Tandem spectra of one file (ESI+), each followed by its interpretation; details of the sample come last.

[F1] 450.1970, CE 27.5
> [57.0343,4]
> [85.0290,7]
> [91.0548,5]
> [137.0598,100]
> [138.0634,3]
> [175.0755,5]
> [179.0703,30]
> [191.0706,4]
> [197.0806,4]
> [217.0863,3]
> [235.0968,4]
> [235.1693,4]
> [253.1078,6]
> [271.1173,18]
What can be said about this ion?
C19H32NO11+; most likely C19H28O11 as [M+NH4]+. No structure assigned. Confidence 0.97.
Peak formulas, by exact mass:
  m/z 85.0290 C4H5O2+
  m/z 91.0548 C7H7+
  m/z 137.0598 C8H9O2+
  m/z 175.0755 C11H11O2+
  m/z 179.0703 C10H11O3+
  m/z 197.0806 C10H13O4+
  m/z 235.1693 C15H23O2+
  m/z 253.1078 C13H17O5+ loss of C6H15NO6
  m/z 271.1173 C13H19O6+ loss of C6H13NO5

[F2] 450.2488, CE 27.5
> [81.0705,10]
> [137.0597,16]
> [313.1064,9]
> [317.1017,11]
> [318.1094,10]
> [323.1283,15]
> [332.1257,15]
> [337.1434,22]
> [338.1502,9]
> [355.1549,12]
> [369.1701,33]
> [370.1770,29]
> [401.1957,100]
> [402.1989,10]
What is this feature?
C24H36NO7+; most likely C24H32O7 as [M+NH4]+. No structure assigned. Confidence 0.95.
Peak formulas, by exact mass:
  m/z 81.0705 C6H9+
  m/z 137.0597 C8H9O2+
  m/z 332.1257 C18H20O6+•
  m/z 337.1434 C21H21O4+ loss of C3H15NO3
  m/z 355.1549 C21H23O5+ loss of C3H13NO2
  m/z 369.1701 C22H25O5+ loss of C2H11NO2
  m/z 370.1770 C22H26O5+•
  m/z 401.1957 C23H29O6+ loss of CH7NO
Possible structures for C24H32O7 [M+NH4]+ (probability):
  Schizandrin, COc1cc2c(c(OC)c1OC)-c1c(cc(OC)c(OC)c1OC)CC(C)(O)C(C)C2, p=0.25
  something else, p=0.75

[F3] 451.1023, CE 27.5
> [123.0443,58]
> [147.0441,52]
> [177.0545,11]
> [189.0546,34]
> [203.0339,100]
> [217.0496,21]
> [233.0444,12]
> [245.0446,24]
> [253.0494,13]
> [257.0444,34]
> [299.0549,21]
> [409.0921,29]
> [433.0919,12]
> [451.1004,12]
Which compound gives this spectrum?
Ion formula C24H19O9+; adduct and structure open. Confidence 1.00.
Peak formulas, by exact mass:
  m/z 123.0443 C7H7O2+
  m/z 147.0441 C9H7O2+
  m/z 177.0545 C10H9O3+
  m/z 189.0546 C11H9O3+
  m/z 203.0339 C11H7O4+
  m/z 217.0496 C12H9O4+
  m/z 233.0444 C12H9O5+
  m/z 245.0446 C13H9O5+
  m/z 253.0494 C15H9O4+ loss of C9H10O5
  m/z 257.0444 C14H9O5+ loss of C10H10O4
  m/z 299.0549 C16H11O6+ loss of C8H8O3
  m/z 409.0921 C22H17O8+ loss of C2H2O
  m/z 433.0919 C24H17O8+ loss of H2O
  m/z 451.1004 C24H19O9+ precursor

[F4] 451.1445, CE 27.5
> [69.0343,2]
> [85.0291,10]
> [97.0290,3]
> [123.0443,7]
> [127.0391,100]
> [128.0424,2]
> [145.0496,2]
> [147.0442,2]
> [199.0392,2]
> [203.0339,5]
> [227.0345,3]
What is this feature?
Ion formula C18H27O13+; adduct and structure open. Confidence 1.00.
Peak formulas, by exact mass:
  m/z 85.0291 C4H5O2+
  m/z 123.0443 C7H7O2+
  m/z 127.0391 C6H7O3+
  m/z 203.0339 C11H7O4+

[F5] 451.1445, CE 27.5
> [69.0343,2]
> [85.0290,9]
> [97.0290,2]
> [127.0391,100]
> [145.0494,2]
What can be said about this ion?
Ion formula C18H27O13+; adduct and structure open. Confidence 1.00.
Peak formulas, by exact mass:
  m/z 85.0290 C4H5O2+
  m/z 127.0391 C6H7O3+

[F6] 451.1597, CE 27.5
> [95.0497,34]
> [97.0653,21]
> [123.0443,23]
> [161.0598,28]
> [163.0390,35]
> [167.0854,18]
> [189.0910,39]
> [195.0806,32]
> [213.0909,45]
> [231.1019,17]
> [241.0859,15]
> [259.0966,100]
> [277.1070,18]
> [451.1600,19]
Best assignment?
Ion formula C22H27O10+; adduct and structure open. Confidence 0.99.
Peak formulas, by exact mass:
  m/z 95.0497 C6H7O+
  m/z 97.0653 C6H9O+
  m/z 123.0443 C7H7O2+
  m/z 161.0598 C10H9O2+
  m/z 163.0390 C9H7O3+
  m/z 167.0854 C13H11+
  m/z 189.0910 C12H13O2+
  m/z 195.0806 C14H11O+
  m/z 213.0909 C14H13O2+
  m/z 231.1019 C14H15O3+
  m/z 241.0859 C15H13O3+
  m/z 259.0966 C15H15O4+ loss of C7H12O6
  m/z 277.1070 C15H17O5+ loss of C7H10O5
  m/z 451.1600 C22H27O10+ precursor

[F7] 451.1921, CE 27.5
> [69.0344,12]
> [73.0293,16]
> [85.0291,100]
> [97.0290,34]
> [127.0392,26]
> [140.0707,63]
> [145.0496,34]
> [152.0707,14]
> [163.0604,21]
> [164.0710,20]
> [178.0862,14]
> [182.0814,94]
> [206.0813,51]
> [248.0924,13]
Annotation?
C18H31N2O11+; most likely C18H27NO11 as [M+NH4]+. No structure assigned. Confidence 0.95.
Peak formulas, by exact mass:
  m/z 69.0344 C4H5O+
  m/z 73.0293 C3H5O2+
  m/z 85.0291 C4H5O2+
  m/z 97.0290 C5H5O2+
  m/z 127.0392 C6H7O3+
  m/z 140.0707 C7H10NO2+
  m/z 145.0496 C6H9O4+
  m/z 152.0707 C8H10NO2+
  m/z 163.0604 C6H11O5+
  m/z 164.0710 C9H10NO2+
  m/z 178.0862 C10H12NO2+
  m/z 182.0814 C9H12NO3+
  m/z 206.0813 C11H12NO3+
  m/z 248.0924 C13H14NO4+

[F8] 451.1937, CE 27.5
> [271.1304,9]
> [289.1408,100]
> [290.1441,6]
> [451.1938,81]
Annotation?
C21H32NaO9+; most likely C21H32O9 as [M+Na]+. No structure assigned. Confidence 0.99.
Peak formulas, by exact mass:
  m/z 271.1304 C15H20NaO3+ loss of C6H12O6
  m/z 289.1408 C15H22NaO4+ loss of C6H10O5
  m/z 451.1938 C21H32NaO9+ precursor

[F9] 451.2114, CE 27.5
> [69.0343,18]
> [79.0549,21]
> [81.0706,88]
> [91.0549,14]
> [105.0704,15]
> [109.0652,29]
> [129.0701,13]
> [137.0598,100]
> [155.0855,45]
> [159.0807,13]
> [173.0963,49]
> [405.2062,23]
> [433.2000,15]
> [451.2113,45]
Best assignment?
Ion formula C27H31O6+; adduct and structure open. Confidence 0.98.
Peak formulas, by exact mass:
  m/z 69.0343 C4H5O+
  m/z 79.0549 C6H7+
  m/z 81.0706 C6H9+
  m/z 91.0549 C7H7+
  m/z 105.0704 C8H9+
  m/z 109.0652 C7H9O+
  m/z 129.0701 C10H9+
  m/z 137.0598 C8H9O2+
  m/z 155.0855 C12H11+
  m/z 159.0807 C11H11O+
  m/z 173.0963 C12H13O+
  m/z 405.2062 C26H29O4+ loss of CH2O2
  m/z 451.2113 C27H31O6+ precursor

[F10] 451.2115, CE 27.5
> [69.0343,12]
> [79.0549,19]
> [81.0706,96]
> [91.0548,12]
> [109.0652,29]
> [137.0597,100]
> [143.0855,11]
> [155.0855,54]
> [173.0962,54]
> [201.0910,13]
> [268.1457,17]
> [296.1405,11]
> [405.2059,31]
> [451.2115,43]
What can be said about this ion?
Ion formula C27H31O6+; adduct and structure open. Confidence 0.98.
Peak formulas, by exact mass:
  m/z 69.0343 C4H5O+
  m/z 79.0549 C6H7+
  m/z 81.0706 C6H9+
  m/z 91.0548 C7H7+
  m/z 109.0652 C7H9O+
  m/z 137.0597 C8H9O2+
  m/z 143.0855 C11H11+
  m/z 155.0855 C12H11+
  m/z 173.0962 C12H13O+
  m/z 201.0910 C13H13O2+
  m/z 268.1457 C18H20O2+•
  m/z 296.1405 C19H20O3+•
  m/z 405.2059 C26H29O4+ loss of CH2O2
  m/z 451.2115 C27H31O6+ precursor

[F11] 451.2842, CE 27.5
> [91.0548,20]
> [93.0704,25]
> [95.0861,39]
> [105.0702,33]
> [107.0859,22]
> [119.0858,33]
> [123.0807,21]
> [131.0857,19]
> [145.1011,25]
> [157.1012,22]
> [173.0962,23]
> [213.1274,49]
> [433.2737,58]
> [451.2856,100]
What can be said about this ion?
Best ion formula, uncertain: C29H39O4+. Confidence 0.77.
Peak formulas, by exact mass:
  m/z 91.0548 C7H7+
  m/z 93.0704 C7H9+
  m/z 95.0861 C7H11+
  m/z 105.0702 C8H9+
  m/z 107.0859 C8H11+
  m/z 119.0858 C9H11+
  m/z 123.0807 C8H11O+
  m/z 131.0857 C10H11+
  m/z 145.1011 C11H13+
  m/z 157.1012 C12H13+
  m/z 173.0962 C12H13O+
  m/z 213.1274 C15H17O+
  m/z 433.2737 C29H37O3+ loss of H2O
  m/z 451.2856 C29H39O4+ precursor

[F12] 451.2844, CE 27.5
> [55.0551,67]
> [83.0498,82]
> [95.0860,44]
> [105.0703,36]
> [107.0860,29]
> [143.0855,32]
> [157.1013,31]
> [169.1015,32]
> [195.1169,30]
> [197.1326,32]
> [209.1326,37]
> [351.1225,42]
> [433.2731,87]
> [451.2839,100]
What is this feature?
Ion formula C29H39O4+; adduct and structure open. Confidence 0.99.
Peak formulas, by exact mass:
  m/z 55.0551 C4H7+
  m/z 83.0498 C5H7O+
  m/z 95.0860 C7H11+
  m/z 105.0703 C8H9+
  m/z 107.0860 C8H11+
  m/z 143.0855 C11H11+
  m/z 157.1013 C12H13+
  m/z 169.1015 C13H13+
  m/z 195.1169 C15H15+
  m/z 197.1326 C15H17+
  m/z 209.1326 C16H17+
  m/z 433.2731 C29H37O3+ loss of H2O
  m/z 451.2839 C29H39O4+ precursor

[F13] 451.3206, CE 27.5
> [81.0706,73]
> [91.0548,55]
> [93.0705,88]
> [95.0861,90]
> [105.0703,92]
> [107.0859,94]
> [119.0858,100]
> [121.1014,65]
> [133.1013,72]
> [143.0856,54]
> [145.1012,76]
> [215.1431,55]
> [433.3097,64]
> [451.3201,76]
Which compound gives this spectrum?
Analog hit: enoxolone | CC1(C(=O)O)CCC2(C)CCC3(C)C(=CC(=O)C4C5(C)CCC(O)C(C)(C)C5CCC43C)C2C1 | [M+H-H2O]+ | delta -2.0157 | -H2. That gives C30H43O3+. Treat the relationship as a lead only.
Peak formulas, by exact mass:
  m/z 81.0706 C6H9+
  m/z 91.0548 C7H7+
  m/z 93.0705 C7H9+
  m/z 95.0861 C7H11+
  m/z 105.0703 C8H9+
  m/z 107.0859 C8H11+
  m/z 119.0858 C9H11+
  m/z 121.1014 C9H13+
  m/z 133.1013 C10H13+
  m/z 143.0856 C11H11+
  m/z 145.1012 C11H13+
  m/z 215.1431 C15H19O+
  m/z 433.3097 C30H41O2+ loss of H2O
  m/z 451.3201 C30H43O3+ precursor

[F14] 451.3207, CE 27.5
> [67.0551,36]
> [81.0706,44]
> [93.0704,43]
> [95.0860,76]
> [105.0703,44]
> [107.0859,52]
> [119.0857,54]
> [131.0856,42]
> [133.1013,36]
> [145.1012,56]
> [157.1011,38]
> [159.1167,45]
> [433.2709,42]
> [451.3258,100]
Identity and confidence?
Level 3: related to the [M+H-H2O]+ ion of enoxolone, CC1(C(=O)O)CCC2(C)CCC3(C)C(=CC(=O)C4C5(C)CCC(O)C(C)(C)C5CCC43C)C2C1, with -H2 (-2.0157 Da). Ion formula C30H43O3+. The link is tentative.
Peak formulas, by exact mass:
  m/z 67.0551 C5H7+
  m/z 81.0706 C6H9+
  m/z 93.0704 C7H9+
  m/z 95.0860 C7H11+
  m/z 105.0703 C8H9+
  m/z 107.0859 C8H11+
  m/z 119.0857 C9H11+
  m/z 131.0856 C10H11+
  m/z 133.1013 C10H13+
  m/z 145.1012 C11H13+
  m/z 157.1011 C12H13+
  m/z 159.1167 C12H15+
  m/z 451.3258 C30H43O3+ precursor

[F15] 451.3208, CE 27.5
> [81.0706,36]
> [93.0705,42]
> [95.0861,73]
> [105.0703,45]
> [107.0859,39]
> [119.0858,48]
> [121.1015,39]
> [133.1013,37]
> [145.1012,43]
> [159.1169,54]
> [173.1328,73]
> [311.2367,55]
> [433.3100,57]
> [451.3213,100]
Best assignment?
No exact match. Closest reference: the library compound, CC1(C(=O)O)CCC2(C)CCC3(C)C(=C2C1)CC(=O)C1C2(C)CCC(=O)C(C)(C)C2CCC13C ([M+H]+ 469.3312), shifted by -18.0106 (-H2O). Ion formula C30H43O3+. Treat the relationship as a lead only.
Peak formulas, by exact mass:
  m/z 81.0706 C6H9+
  m/z 93.0705 C7H9+
  m/z 95.0861 C7H11+
  m/z 105.0703 C8H9+
  m/z 107.0859 C8H11+
  m/z 119.0858 C9H11+
  m/z 121.1015 C9H13+
  m/z 133.1013 C10H13+
  m/z 145.1012 C11H13+
  m/z 159.1169 C12H15+
  m/z 173.1328 C13H17+
  m/z 433.3100 C30H41O2+ loss of H2O
  m/z 451.3213 C30H43O3+ precursor

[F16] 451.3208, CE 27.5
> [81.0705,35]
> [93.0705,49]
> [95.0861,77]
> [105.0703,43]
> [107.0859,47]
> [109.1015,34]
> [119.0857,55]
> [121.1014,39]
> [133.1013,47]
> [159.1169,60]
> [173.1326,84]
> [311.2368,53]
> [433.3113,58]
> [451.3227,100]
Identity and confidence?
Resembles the [M+H-H2O]+ spectrum of a known compound (CC(=CCCC(CO)C1CCC2(C)C3=C(CCC12C)C1(C)CCC(=O)C(C)(C)C1CC3)C(=O)O, m/z 453.3363); the precursor differs by -H2. That gives C30H43O3+. The scaffold is a hypothesis.
Peak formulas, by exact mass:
  m/z 81.0705 C6H9+
  m/z 93.0705 C7H9+
  m/z 95.0861 C7H11+
  m/z 105.0703 C8H9+
  m/z 107.0859 C8H11+
  m/z 109.1015 C8H13+
  m/z 119.0857 C9H11+
  m/z 121.1014 C9H13+
  m/z 133.1013 C10H13+
  m/z 159.1169 C12H15+
  m/z 173.1326 C13H17+
  m/z 311.2368 C22H31O+ loss of C8H12O2
  m/z 433.3113 C30H41O2+ loss of H2O
  m/z 451.3227 C30H43O3+ precursor

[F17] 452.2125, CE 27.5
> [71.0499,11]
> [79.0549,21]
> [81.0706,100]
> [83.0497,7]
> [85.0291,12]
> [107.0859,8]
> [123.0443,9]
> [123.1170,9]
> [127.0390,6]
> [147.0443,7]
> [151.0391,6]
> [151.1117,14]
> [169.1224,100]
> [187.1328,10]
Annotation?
C19H34NO11+; most likely C19H30O11 as [M+NH4]+. No structure assigned. Confidence 0.97.
Peak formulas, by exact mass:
  m/z 71.0499 C4H7O+
  m/z 79.0549 C6H7+
  m/z 81.0706 C6H9+
  m/z 83.0497 C5H7O+
  m/z 85.0291 C4H5O2+
  m/z 107.0859 C8H11+
  m/z 123.0443 C7H7O2+
  m/z 123.1170 C9H15+
  m/z 127.0390 C6H7O3+
  m/z 147.0443 C9H7O2+
  m/z 151.0391 C8H7O3+
  m/z 151.1117 C10H15O+
  m/z 169.1224 C10H17O2+
  m/z 187.1328 C10H19O3+

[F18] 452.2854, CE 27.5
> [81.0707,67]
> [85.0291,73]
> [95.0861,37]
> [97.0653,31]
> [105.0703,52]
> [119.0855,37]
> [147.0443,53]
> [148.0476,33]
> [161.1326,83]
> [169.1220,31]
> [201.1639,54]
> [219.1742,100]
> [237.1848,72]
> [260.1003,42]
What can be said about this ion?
C21H42NO9+; most likely C21H38O9 as [M+NH4]+. No structure assigned. Confidence 0.97.
Peak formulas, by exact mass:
  m/z 81.0707 C6H9+
  m/z 85.0291 C4H5O2+
  m/z 95.0861 C7H11+
  m/z 97.0653 C6H9O+
  m/z 105.0703 C8H9+
  m/z 119.0855 C9H11+
  m/z 147.0443 C9H7O2+
  m/z 161.1326 C12H17+
  m/z 169.1220 C10H17O2+
  m/z 201.1639 C15H21+
  m/z 219.1742 C15H23O+
  m/z 237.1848 C15H25O2+

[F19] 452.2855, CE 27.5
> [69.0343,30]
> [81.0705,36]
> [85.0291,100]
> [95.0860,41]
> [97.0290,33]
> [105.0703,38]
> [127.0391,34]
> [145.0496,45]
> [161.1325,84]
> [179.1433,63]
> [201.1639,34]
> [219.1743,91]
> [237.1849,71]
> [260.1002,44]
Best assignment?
Ion formula C21H42NO9+; adduct and structure open. Confidence 0.99.
Peak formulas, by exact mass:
  m/z 69.0343 C4H5O+
  m/z 81.0705 C6H9+
  m/z 85.0291 C4H5O2+
  m/z 95.0860 C7H11+
  m/z 97.0290 C5H5O2+
  m/z 105.0703 C8H9+
  m/z 127.0391 C6H7O3+
  m/z 145.0496 C6H9O4+
  m/z 161.1325 C12H17+
  m/z 179.1433 C12H19O+
  m/z 201.1639 C15H21+
  m/z 219.1743 C15H23O+
  m/z 237.1849 C15H25O2+

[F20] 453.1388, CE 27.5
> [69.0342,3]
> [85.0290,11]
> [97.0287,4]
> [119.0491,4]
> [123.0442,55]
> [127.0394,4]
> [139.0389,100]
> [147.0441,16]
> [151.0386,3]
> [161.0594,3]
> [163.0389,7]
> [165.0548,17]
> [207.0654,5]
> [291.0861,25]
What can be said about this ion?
C21H25O11+; most likely C21H24O11 as [M+H]+. No structure assigned. Likely class: Flavonoids. Confidence 0.98.
Peak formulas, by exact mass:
  m/z 85.0290 C4H5O2+
  m/z 97.0287 C5H5O2+
  m/z 119.0491 C8H7O+
  m/z 123.0442 C7H7O2+
  m/z 139.0389 C7H7O3+
  m/z 147.0441 C9H7O2+
  m/z 163.0389 C9H7O3+
  m/z 165.0548 C9H9O3+
  m/z 207.0654 C11H11O4+
  m/z 291.0861 C15H15O6+ loss of C6H10O5
Possible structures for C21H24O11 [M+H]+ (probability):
  Catechin 7-O-glucopyranoside, OCC1OC(Oc2cc(O)c3c(c2)OC(c2ccc(O)c(O)c2)C(O)C3)C(O)C(O)C1O, p=0.50
  Catechin-5-O-glucoside, OCC1OC(Oc2cc(O)cc3c2CC(O)C(c2ccc(O)c(O)c2)O3)C(O)C(O)C1O, p=0.17
  Catechin 4'-O-glucopyranoside, OCC1OC(Oc2ccc(C3Oc4cc(O)cc(O)c4CC3O)cc2O)C(O)C(O)C1O, p=0.07
  Catechin 3'-glucoside, OCC1OC(Oc2cc(C3Oc4cc(O)cc(O)c4CC3O)ccc2O)C(O)C(O)C1O, p=0.05
  something else, p=0.21

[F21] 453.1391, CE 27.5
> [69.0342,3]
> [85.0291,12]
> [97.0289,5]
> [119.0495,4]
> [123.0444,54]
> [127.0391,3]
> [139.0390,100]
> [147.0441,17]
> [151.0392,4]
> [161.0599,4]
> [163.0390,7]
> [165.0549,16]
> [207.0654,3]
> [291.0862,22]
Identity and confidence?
C21H25O11+; most likely C21H24O11 as [M+H]+. No structure assigned. Likely class: Flavonoids. Confidence 0.98.
Peak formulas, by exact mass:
  m/z 85.0291 C4H5O2+
  m/z 97.0289 C5H5O2+
  m/z 119.0495 C8H7O+
  m/z 123.0444 C7H7O2+
  m/z 139.0390 C7H7O3+
  m/z 147.0441 C9H7O2+
  m/z 151.0392 C8H7O3+
  m/z 161.0599 C10H9O2+
  m/z 163.0390 C9H7O3+
  m/z 165.0549 C9H9O3+
  m/z 291.0862 C15H15O6+ loss of C6H10O5
Possible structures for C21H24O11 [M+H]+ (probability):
  Catechin 7-O-glucopyranoside, OCC1OC(Oc2cc(O)c3c(c2)OC(c2ccc(O)c(O)c2)C(O)C3)C(O)C(O)C1O, p=0.50
  Catechin-5-O-glucoside, OCC1OC(Oc2cc(O)cc3c2CC(O)C(c2ccc(O)c(O)c2)O3)C(O)C(O)C1O, p=0.17
  Catechin 4'-O-glucopyranoside, OCC1OC(Oc2ccc(C3Oc4cc(O)cc(O)c4CC3O)cc2O)C(O)C(O)C1O, p=0.07
  Catechin 3'-glucoside, OCC1OC(Oc2cc(C3Oc4cc(O)cc(O)c4CC3O)ccc2O)C(O)C(O)C1O, p=0.05
  something else, p=0.21

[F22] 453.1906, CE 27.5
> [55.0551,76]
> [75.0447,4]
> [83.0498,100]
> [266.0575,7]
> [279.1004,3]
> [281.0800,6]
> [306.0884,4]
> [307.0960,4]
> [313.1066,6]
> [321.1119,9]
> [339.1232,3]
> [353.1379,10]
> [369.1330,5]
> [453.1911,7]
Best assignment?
Ion formula C26H29O7+; adduct and structure open. Confidence 0.95.
Peak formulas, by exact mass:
  m/z 55.0551 C4H7+
  m/z 83.0498 C5H7O+
  m/z 313.1066 C18H17O5+ loss of C8H12O2
  m/z 321.1119 C20H17O4+ loss of C6H12O3
  m/z 353.1379 C21H21O5+ loss of C5H8O2
  m/z 369.1330 C21H21O6+ loss of C5H8O
  m/z 453.1911 C26H29O7+ precursor

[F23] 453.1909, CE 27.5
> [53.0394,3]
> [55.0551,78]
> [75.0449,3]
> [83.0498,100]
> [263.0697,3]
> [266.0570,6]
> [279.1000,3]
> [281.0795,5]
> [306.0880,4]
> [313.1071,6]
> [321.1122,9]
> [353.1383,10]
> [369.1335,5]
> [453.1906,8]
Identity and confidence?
Ion formula C26H29O7+; adduct and structure open. Confidence 0.95.
Peak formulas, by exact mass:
  m/z 55.0551 C4H7+
  m/z 83.0498 C5H7O+
  m/z 313.1071 C18H17O5+ loss of C8H12O2
  m/z 321.1122 C20H17O4+ loss of C6H12O3
  m/z 353.1383 C21H21O5+ loss of C5H8O2
  m/z 369.1335 C21H21O6+ loss of C5H8O
  m/z 453.1906 C26H29O7+ precursor

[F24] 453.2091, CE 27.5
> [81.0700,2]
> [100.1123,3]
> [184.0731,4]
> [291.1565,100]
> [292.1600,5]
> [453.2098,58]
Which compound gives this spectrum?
C21H34NaO9+; most likely C21H34O9 as [M+Na]+. No structure assigned. Confidence 0.96.
Peak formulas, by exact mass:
  m/z 291.1565 C15H24NaO4+ loss of C6H10O5
  m/z 453.2098 C21H34NaO9+ precursor

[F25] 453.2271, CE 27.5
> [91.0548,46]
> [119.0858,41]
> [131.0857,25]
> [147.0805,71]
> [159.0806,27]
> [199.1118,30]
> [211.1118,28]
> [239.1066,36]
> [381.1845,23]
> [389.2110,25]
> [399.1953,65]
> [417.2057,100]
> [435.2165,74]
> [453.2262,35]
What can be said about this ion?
Ion formula C27H33O6+; adduct and structure open. Confidence 0.98.
Peak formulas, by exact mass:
  m/z 91.0548 C7H7+
  m/z 119.0858 C9H11+
  m/z 131.0857 C10H11+
  m/z 147.0805 C10H11O+
  m/z 159.0806 C11H11O+
  m/z 199.1118 C14H15O+
  m/z 211.1118 C15H15O+
  m/z 239.1066 C16H15O2+
  m/z 381.1845 C27H25O2+ loss of H8O4
  m/z 389.2110 C26H29O3+ loss of CH2O2 + H2O
  m/z 399.1953 C27H27O3+ loss of 3 H2O
  m/z 417.2057 C27H29O4+ loss of 2 H2O
  m/z 435.2165 C27H31O5+ loss of H2O
  m/z 453.2262 C27H33O6+ precursor

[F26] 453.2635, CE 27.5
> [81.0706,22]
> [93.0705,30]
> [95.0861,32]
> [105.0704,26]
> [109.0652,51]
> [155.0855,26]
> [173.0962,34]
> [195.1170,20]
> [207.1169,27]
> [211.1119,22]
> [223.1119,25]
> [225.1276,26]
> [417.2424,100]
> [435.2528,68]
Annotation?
Ion formula C28H37O5+; adduct and structure open. Confidence 0.99.
Peak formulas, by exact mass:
  m/z 81.0706 C6H9+
  m/z 93.0705 C7H9+
  m/z 95.0861 C7H11+
  m/z 105.0704 C8H9+
  m/z 109.0652 C7H9O+
  m/z 155.0855 C12H11+
  m/z 173.0962 C12H13O+
  m/z 195.1170 C15H15+
  m/z 207.1169 C16H15+
  m/z 211.1119 C15H15O+
  m/z 223.1119 C16H15O+
  m/z 225.1276 C16H17O+
  m/z 417.2424 C28H33O3+ loss of 2 H2O
  m/z 435.2528 C28H35O4+ loss of H2O

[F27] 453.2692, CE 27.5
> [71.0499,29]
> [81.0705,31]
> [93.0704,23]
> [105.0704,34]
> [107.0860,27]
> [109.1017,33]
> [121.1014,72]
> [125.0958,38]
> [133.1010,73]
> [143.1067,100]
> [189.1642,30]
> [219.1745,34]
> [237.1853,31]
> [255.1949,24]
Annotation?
C21H41O10+; most likely C21H40O10 as [M+H]+. No structure assigned. Confidence 0.94.
Peak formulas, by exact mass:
  m/z 71.0499 C4H7O+
  m/z 81.0705 C6H9+
  m/z 93.0704 C7H9+
  m/z 105.0704 C8H9+
  m/z 107.0860 C8H11+
  m/z 109.1017 C8H13+
  m/z 121.1014 C9H13+
  m/z 125.0958 C8H13O+
  m/z 133.1010 C10H13+
  m/z 143.1067 C8H15O2+
  m/z 189.1642 C14H21+
  m/z 219.1745 C15H23O+
  m/z 237.1853 C15H25O2+
  m/z 255.1949 C15H27O3+ loss of C6H14O7

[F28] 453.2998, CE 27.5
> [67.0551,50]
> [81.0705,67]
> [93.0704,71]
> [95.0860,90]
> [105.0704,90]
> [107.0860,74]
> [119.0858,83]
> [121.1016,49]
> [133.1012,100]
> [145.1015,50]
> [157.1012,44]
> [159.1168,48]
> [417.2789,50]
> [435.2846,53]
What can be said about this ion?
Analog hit: a known compound | CC1(C(=O)O)CCC2(C)CCC3(C)C(=C2C1)CC(=O)C1C2(C)CCC(=O)C(C)(C)C2CCC13C | [M+H]+ | delta -16.0313 | -CH4. Likely C29H40O4, observed as [M+H]+. The link is tentative.
Peak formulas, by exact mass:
  m/z 67.0551 C5H7+
  m/z 81.0705 C6H9+
  m/z 93.0704 C7H9+
  m/z 95.0860 C7H11+
  m/z 105.0704 C8H9+
  m/z 107.0860 C8H11+
  m/z 119.0858 C9H11+
  m/z 121.1016 C9H13+
  m/z 133.1012 C10H13+
  m/z 145.1015 C11H13+
  m/z 157.1012 C12H13+
  m/z 159.1168 C12H15+

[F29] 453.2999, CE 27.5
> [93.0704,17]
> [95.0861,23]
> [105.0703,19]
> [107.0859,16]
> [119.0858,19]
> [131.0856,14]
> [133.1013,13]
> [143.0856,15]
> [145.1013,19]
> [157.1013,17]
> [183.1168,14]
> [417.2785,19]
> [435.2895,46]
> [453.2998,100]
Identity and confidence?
Ion formula C29H41O4+; adduct and structure open. Confidence 0.98.
Peak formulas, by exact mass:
  m/z 93.0704 C7H9+
  m/z 95.0861 C7H11+
  m/z 105.0703 C8H9+
  m/z 107.0859 C8H11+
  m/z 119.0858 C9H11+
  m/z 131.0856 C10H11+
  m/z 133.1013 C10H13+
  m/z 143.0856 C11H11+
  m/z 145.1013 C11H13+
  m/z 157.1013 C12H13+
  m/z 183.1168 C14H15+
  m/z 417.2785 C29H37O2+ loss of 2 H2O
  m/z 435.2895 C29H39O3+ loss of H2O
  m/z 453.2998 C29H41O4+ precursor

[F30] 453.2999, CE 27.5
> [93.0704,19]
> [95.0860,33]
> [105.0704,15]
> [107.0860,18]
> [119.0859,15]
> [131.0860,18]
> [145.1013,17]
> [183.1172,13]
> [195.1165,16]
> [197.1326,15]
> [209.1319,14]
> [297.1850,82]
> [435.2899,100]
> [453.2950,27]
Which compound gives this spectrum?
Ion formula C29H41O4+; adduct and structure open. Confidence 0.98.
Peak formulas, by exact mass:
  m/z 93.0704 C7H9+
  m/z 95.0860 C7H11+
  m/z 105.0704 C8H9+
  m/z 107.0860 C8H11+
  m/z 119.0859 C9H11+
  m/z 131.0860 C10H11+
  m/z 145.1013 C11H13+
  m/z 183.1172 C14H15+
  m/z 195.1165 C15H15+
  m/z 197.1326 C15H17+
  m/z 209.1319 C16H17+
  m/z 297.1850 C20H25O2+ loss of C9H16O2
  m/z 435.2899 C29H39O3+ loss of H2O

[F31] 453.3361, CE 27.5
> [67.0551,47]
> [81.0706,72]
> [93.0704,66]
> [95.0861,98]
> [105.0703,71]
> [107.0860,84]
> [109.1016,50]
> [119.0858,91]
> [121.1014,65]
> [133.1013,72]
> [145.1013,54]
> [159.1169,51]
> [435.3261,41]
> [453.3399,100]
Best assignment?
C30H46O4, seen as [M+H-H2O]+. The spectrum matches enoxolone, C1CC2(C)C(CCC3(C)C2C(=O)C=C2C4CC(C)(C(=O)O)CCC4(C)CCC23C)C(C)(C)C1O (MSI level 2). No standard was run, so an isomer is possible. Compound class: Prenol lipids.
Peak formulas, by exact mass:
  m/z 67.0551 C5H7+
  m/z 81.0706 C6H9+
  m/z 93.0704 C7H9+
  m/z 95.0861 C7H11+
  m/z 105.0703 C8H9+
  m/z 107.0860 C8H11+
  m/z 109.1016 C8H13+
  m/z 119.0858 C9H11+
  m/z 121.1014 C9H13+
  m/z 133.1013 C10H13+
  m/z 145.1013 C11H13+
  m/z 159.1169 C12H15+
  m/z 435.3261 C30H43O2+ loss of H2O
  m/z 453.3399 C30H45O3+ precursor

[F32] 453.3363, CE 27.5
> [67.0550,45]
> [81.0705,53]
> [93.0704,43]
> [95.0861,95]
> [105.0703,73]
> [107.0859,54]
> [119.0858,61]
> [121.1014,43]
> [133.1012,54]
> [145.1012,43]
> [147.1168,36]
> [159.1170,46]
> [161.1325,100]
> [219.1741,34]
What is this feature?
Ion formula C30H45O3+; adduct and structure open. Likely class: Prenol lipids. Confidence 1.00.
Peak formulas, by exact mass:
  m/z 67.0550 C5H7+
  m/z 81.0705 C6H9+
  m/z 93.0704 C7H9+
  m/z 95.0861 C7H11+
  m/z 105.0703 C8H9+
  m/z 107.0859 C8H11+
  m/z 119.0858 C9H11+
  m/z 121.1014 C9H13+
  m/z 133.1012 C10H13+
  m/z 145.1012 C11H13+
  m/z 147.1168 C11H15+
  m/z 159.1170 C12H15+
  m/z 161.1325 C12H17+
  m/z 219.1741 C15H23O+

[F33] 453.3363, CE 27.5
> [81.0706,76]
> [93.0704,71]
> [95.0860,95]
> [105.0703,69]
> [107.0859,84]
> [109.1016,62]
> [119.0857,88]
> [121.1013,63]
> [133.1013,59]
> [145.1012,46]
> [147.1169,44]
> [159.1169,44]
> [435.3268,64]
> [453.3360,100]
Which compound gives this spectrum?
Ion formula C30H45O3+; adduct and structure open. Confidence 1.00.
Peak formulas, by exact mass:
  m/z 81.0706 C6H9+
  m/z 93.0704 C7H9+
  m/z 95.0860 C7H11+
  m/z 105.0703 C8H9+
  m/z 107.0859 C8H11+
  m/z 109.1016 C8H13+
  m/z 119.0857 C9H11+
  m/z 121.1013 C9H13+
  m/z 133.1013 C10H13+
  m/z 145.1012 C11H13+
  m/z 147.1169 C11H15+
  m/z 159.1169 C12H15+
  m/z 435.3268 C30H43O2+ loss of H2O
  m/z 453.3360 C30H45O3+ precursor

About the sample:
Source given for the study: Schisandra chinensis
Mass spectrometer: Q Exactive
Study: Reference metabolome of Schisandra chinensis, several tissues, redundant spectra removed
